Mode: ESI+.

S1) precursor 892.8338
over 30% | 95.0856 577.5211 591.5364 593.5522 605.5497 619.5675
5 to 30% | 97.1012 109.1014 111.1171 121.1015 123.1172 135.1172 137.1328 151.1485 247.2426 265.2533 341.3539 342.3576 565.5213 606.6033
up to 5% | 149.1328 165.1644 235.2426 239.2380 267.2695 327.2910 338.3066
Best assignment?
Level 3: TG 53:1 | C56H106O6 | [M+NH4]+. RT = 29.2 min.
Fragment ions: 619.5675 C40H75O4+ | 605.5497 C39H73O4+ | 593.5522 C38H73O4+ | 591.5364 C38H71O4+ | 577.5211 C37H69O4+ | 565.5213 C36H69O4+ | 327.2910 C20H39O3+ | 267.2695 C18H35O+ | 265.2533 C18H33O+ | 247.2426 C18H31+ | 239.2380 C16H31O+ | 151.1485 C11H19+ | 137.1328 C10H17+ | 135.1172 C10H15+ | 123.1172 C9H15+ | 121.1015 C9H13+ | 111.1171 C8H15+ | 109.1014 C8H13+ | 97.1012 C7H13+ | 95.0856 C7H11+

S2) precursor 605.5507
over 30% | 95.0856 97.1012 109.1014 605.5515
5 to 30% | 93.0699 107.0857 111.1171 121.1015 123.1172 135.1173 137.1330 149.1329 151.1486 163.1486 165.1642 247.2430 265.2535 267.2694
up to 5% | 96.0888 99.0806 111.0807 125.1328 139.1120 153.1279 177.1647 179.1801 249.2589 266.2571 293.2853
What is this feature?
Ion formula C39H73O4+; adduct and structure open. Class: Glycerolipids. RT = 29.1 min.
Fragment ions: 605.5515 precursor | 293.2853 C20H37O+ | 267.2694 C18H35O+ | 265.2535 C18H33O+ | 249.2589 C18H33+ | 247.2430 C18H31+ | 165.1642 C12H21+ | 163.1486 C12H19+ | 153.1279 C10H17O+ | 151.1486 C11H19+ | 149.1329 C11H17+ | 139.1120 C9H15O+ | 137.1330 C10H17+ | 135.1173 C10H15+ | 125.1328 C9H17+ | 123.1172 C9H15+ | 121.1015 C9H13+ | 111.1171 C8H15+ | 109.1014 C8H13+ | 107.0857 C8H11+ | 97.1012 C7H13+ | 95.0856 C7H11+ | 93.0699 C7H9+

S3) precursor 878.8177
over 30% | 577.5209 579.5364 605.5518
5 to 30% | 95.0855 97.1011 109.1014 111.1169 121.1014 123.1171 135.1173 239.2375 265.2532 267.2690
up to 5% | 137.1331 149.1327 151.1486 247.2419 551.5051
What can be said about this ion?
Lipid: TG 52:1 (C55H104O6, [M+NH4]+). Sum composition; the individual chains are not resolved. RT = 29.1 min.
Fragment ions: 605.5518 C39H73O4+ | 579.5364 C37H71O4+ | 577.5209 C37H69O4+ | 551.5051 C35H67O4+ | 267.2690 C18H35O+ | 265.2532 C18H33O+ | 247.2419 C18H31+ | 239.2375 C16H31O+ | 137.1331 C10H17+ | 135.1173 C10H15+ | 123.1171 C9H15+ | 121.1014 C9H13+ | 111.1169 C8H15+ | 109.1014 C8H13+ | 97.1011 C7H13+ | 95.0855 C7H11+

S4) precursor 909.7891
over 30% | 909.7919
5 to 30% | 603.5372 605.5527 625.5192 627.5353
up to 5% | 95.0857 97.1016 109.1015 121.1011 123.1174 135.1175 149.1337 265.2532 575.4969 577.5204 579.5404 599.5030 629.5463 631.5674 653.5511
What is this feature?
Ion C57H106NaO6+, likely [M+Na]+ of C57H106O6; structure open. Class: Glycerolipids. RT = 29.2 min.
Fragment ions: 909.7919 precursor | 653.5511 C41H74NaO4+ | 625.5192 C39H70NaO4+ | 605.5527 C39H73O4+ | 603.5372 C39H71O4+ | 265.2532 C18H33O+ | 135.1175 C10H15+ | 123.1174 C9H15+ | 121.1011 C9H13+ | 109.1015 C8H13+ | 97.1016 C7H13+ | 95.0857 C7H11+

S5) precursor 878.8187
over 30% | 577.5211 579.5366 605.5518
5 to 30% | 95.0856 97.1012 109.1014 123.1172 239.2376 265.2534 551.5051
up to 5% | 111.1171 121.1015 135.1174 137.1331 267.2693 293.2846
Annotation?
Lipid: TG 52:1 (C55H104O6, [M+NH4]+). RT = 29.0 min.
Fragment ions: 605.5518 C39H73O4+ | 579.5366 C37H71O4+ | 577.5211 C37H69O4+ | 551.5051 C35H67O4+ | 267.2693 C18H35O+ | 265.2534 C18H33O+ | 239.2376 C16H31O+ | 137.1331 C10H17+ | 123.1172 C9H15+ | 111.1171 C8H15+ | 109.1014 C8H13+ | 97.1012 C7H13+ | 95.0856 C7H11+

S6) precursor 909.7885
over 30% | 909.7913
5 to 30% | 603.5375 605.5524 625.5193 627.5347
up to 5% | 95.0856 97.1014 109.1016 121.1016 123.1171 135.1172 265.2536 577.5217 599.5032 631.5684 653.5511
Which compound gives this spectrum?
Ion C57H106NaO6+, likely [M+Na]+ of C57H106O6; structure open. Class: Glycerolipids. RT = 29.0 min.
Fragment ions: 909.7913 precursor | 653.5511 C41H74NaO4+ | 631.5684 C41H75O4+ | 625.5193 C39H70NaO4+ | 605.5524 C39H73O4+ | 603.5375 C39H71O4+ | 577.5217 C37H69O4+ | 265.2536 C18H33O+ | 135.1172 C10H15+ | 123.1171 C9H15+ | 109.1016 C8H13+ | 97.1014 C7H13+ | 95.0856 C7H11+

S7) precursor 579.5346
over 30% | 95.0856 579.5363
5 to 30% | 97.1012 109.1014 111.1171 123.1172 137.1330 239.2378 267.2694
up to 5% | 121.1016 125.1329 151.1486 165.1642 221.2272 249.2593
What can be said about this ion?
Ion formula C37H71O4+; adduct and structure open. Class: Glycerolipids. RT = 29.1 min.
Fragment ions: 579.5363 precursor | 267.2694 C18H35O+ | 249.2593 C18H33+ | 239.2378 C16H31O+ | 221.2272 C16H29+ | 165.1642 C12H21+ | 151.1486 C11H19+ | 137.1330 C10H17+ | 125.1329 C9H17+ | 123.1172 C9H15+ | 111.1171 C8H15+ | 109.1014 C8H13+ | 97.1012 C7H13+ | 95.0856 C7H11+

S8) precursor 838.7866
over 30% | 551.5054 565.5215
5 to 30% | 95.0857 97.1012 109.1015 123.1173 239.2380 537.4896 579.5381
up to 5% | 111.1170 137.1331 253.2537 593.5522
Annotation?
Lipid: TG 49:0 (C52H100O6, [M+NH4]+). RT = 28.8 min.
Fragment ions: 593.5522 C38H73O4+ | 579.5381 C37H71O4+ | 565.5215 C36H69O4+ | 551.5054 C35H67O4+ | 537.4896 C34H65O4+ | 239.2380 C16H31O+ | 137.1331 C10H17+ | 123.1173 C9H15+ | 109.1015 C8H13+ | 97.1012 C7H13+ | 95.0857 C7H11+

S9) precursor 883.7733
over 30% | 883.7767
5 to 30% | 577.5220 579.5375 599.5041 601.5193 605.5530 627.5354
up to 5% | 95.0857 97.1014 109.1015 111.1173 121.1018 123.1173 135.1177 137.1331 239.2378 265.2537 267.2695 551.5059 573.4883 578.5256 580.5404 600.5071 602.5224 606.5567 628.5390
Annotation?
Ion C55H104NaO6+, likely [M+Na]+ of C55H104O6; structure open. Class: Glycerolipids. RT = 29.0 min.
Fragment ions: 883.7767 precursor | 627.5354 C39H72NaO4+ | 605.5530 C39H73O4+ | 599.5041 C37H68NaO4+ | 579.5375 C37H71O4+ | 577.5220 C37H69O4+ | 551.5059 C35H67O4+ | 267.2695 C18H35O+ | 265.2537 C18H33O+ | 239.2378 C16H31O+ | 137.1331 C10H17+ | 123.1173 C9H15+ | 111.1173 C8H15+ | 109.1015 C8H13+ | 97.1014 C7H13+ | 95.0857 C7H11+

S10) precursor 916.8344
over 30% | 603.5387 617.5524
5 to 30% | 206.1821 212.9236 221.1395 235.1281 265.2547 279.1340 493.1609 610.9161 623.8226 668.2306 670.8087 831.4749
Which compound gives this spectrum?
[M+NH4]+ of TG 55:3, C58H106O6 (rule-based lipid annotation). RT = 28.7 min.
Fragment ions: 617.5524 C40H73O4+ | 603.5387 C39H71O4+

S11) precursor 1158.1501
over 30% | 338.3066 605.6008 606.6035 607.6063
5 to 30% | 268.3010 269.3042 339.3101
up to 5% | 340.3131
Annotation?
No confident match or formula. RT = 28.6 min

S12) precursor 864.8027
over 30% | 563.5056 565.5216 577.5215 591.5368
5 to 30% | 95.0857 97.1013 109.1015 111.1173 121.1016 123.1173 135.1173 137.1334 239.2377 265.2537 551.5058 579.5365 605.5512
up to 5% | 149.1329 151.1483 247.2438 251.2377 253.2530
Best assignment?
Lipid: TG 51:1 (C54H102O6, [M+NH4]+). RT = 28.7 min.
Fragment ions: 605.5512 C39H73O4+ | 591.5368 C38H71O4+ | 579.5365 C37H71O4+ | 577.5215 C37H69O4+ | 565.5216 C36H69O4+ | 563.5056 C36H67O4+ | 551.5058 C35H67O4+ | 265.2537 C18H33O+ | 239.2377 C16H31O+ | 137.1334 C10H17+ | 135.1173 C10H15+ | 123.1173 C9H15+ | 121.1016 C9H13+ | 111.1173 C8H15+ | 109.1015 C8H13+ | 97.1013 C7H13+ | 95.0857 C7H11+

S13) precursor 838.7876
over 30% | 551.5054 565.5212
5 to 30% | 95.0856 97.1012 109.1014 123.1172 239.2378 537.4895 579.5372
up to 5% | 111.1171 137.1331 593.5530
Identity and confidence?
triacylglycerol; TG 49:0; C52H100O6; [M+NH4]+. Sum composition; the individual chains are not resolved. RT = 28.7 min.
Fragment ions: 593.5530 C38H73O4+ | 579.5372 C37H71O4+ | 565.5212 C36H69O4+ | 551.5054 C35H67O4+ | 537.4895 C34H65O4+ | 239.2378 C16H31O+ | 123.1172 C9H15+ | 109.1014 C8H13+ | 97.1012 C7H13+ | 95.0856 C7H11+

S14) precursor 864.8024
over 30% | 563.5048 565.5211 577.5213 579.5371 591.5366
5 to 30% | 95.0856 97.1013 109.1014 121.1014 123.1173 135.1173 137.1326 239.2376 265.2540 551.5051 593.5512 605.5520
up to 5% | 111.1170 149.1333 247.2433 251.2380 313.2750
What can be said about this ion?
[M+NH4]+ of TG 51:1, C54H102O6 (rule-based lipid annotation). RT = 28.9 min.
Fragment ions: 605.5520 C39H73O4+ | 593.5512 C38H73O4+ | 591.5366 C38H71O4+ | 579.5371 C37H71O4+ | 577.5213 C37H69O4+ | 565.5211 C36H69O4+ | 563.5048 C36H67O4+ | 551.5051 C35H67O4+ | 265.2540 C18H33O+ | 251.2380 C17H31O+ | 239.2376 C16H31O+ | 137.1326 C10H17+ | 135.1173 C10H15+ | 123.1173 C9H15+ | 121.1014 C9H13+ | 111.1170 C8H15+ | 109.1014 C8H13+ | 97.1013 C7H13+ | 95.0856 C7H11+

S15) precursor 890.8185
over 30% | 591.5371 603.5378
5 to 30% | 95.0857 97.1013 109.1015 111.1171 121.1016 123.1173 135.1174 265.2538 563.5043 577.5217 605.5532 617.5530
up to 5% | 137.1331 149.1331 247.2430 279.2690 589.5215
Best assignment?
Level 3: TG 53:2 | C56H104O6 | [M+NH4]+. RT = 28.6 min.
Fragment ions: 617.5530 C40H73O4+ | 605.5532 C39H73O4+ | 603.5378 C39H71O4+ | 591.5371 C38H71O4+ | 589.5215 C38H69O4+ | 577.5217 C37H69O4+ | 563.5043 C36H67O4+ | 265.2538 C18H33O+ | 247.2430 C18H31+ | 149.1331 C11H17+ | 135.1174 C10H15+ | 123.1173 C9H15+ | 121.1016 C9H13+ | 111.1171 C8H15+ | 109.1015 C8H13+ | 97.1013 C7H13+ | 95.0857 C7H11+

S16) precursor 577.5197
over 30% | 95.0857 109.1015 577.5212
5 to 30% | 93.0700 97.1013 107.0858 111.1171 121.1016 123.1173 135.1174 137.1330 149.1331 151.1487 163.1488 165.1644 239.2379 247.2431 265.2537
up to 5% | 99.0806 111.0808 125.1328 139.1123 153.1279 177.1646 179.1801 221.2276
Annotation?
Ion formula C37H69O4+; adduct and structure open. Class: Glycerolipids. RT = 29.1 min.
Fragment ions: 577.5212 precursor | 265.2537 C18H33O+ | 247.2431 C18H31+ | 239.2379 C16H31O+ | 221.2276 C16H29+ | 177.1646 C13H21+ | 165.1644 C12H21+ | 163.1488 C12H19+ | 153.1279 C10H17O+ | 151.1487 C11H19+ | 149.1331 C11H17+ | 139.1123 C9H15O+ | 137.1330 C10H17+ | 135.1174 C10H15+ | 125.1328 C9H17+ | 123.1173 C9H15+ | 121.1016 C9H13+ | 111.1171 C8H15+ | 109.1015 C8H13+ | 107.0858 C8H11+ | 97.1013 C7H13+ | 95.0857 C7H11+ | 93.0700 C7H9+

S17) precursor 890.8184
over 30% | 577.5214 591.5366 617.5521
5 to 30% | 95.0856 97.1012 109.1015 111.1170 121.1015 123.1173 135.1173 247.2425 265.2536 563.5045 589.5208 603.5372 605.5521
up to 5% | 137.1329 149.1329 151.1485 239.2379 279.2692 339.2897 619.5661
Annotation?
[M+NH4]+ of TG 53:2, C56H104O6 (rule-based lipid annotation). RT = 28.8 min.
Fragment ions: 617.5521 C40H73O4+ | 605.5521 C39H73O4+ | 603.5372 C39H71O4+ | 591.5366 C38H71O4+ | 589.5208 C38H69O4+ | 577.5214 C37H69O4+ | 563.5045 C36H67O4+ | 279.2692 C19H35O+ | 265.2536 C18H33O+ | 247.2425 C18H31+ | 149.1329 C11H17+ | 137.1329 C10H17+ | 135.1173 C10H15+ | 123.1173 C9H15+ | 121.1015 C9H13+ | 111.1170 C8H15+ | 109.1015 C8H13+ | 97.1012 C7H13+ | 95.0856 C7H11+

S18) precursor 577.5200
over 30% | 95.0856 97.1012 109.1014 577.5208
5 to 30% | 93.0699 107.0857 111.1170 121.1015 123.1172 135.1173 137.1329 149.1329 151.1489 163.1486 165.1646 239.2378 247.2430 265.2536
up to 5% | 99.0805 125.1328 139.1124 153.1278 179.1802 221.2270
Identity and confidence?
Ion formula C37H69O4+; adduct and structure open. Class: Glycerolipids. RT = 29.2 min.
Fragment ions: 577.5208 precursor | 265.2536 C18H33O+ | 247.2430 C18H31+ | 239.2378 C16H31O+ | 221.2270 C16H29+ | 165.1646 C12H21+ | 163.1486 C12H19+ | 151.1489 C11H19+ | 149.1329 C11H17+ | 137.1329 C10H17+ | 135.1173 C10H15+ | 125.1328 C9H17+ | 123.1172 C9H15+ | 121.1015 C9H13+ | 111.1170 C8H15+ | 109.1014 C8H13+ | 107.0857 C8H11+ | 97.1012 C7H13+ | 95.0856 C7H11+ | 93.0699 C7H9+

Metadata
Organism or sample type: Homo sapiens
Mass spectrometer: LTQ Orbitrap Velos
Study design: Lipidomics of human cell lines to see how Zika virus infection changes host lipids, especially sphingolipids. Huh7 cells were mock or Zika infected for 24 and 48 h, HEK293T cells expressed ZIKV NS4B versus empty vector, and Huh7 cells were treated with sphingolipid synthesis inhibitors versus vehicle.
Sample: strain: HEK293T cell line; method: positive ion mode lipidomics, LC-MS/MS; material: cultured cells (lipid extract); genotype: empty vector control
Dataset: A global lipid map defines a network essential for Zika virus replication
Tags: lipidomics, Zika virus
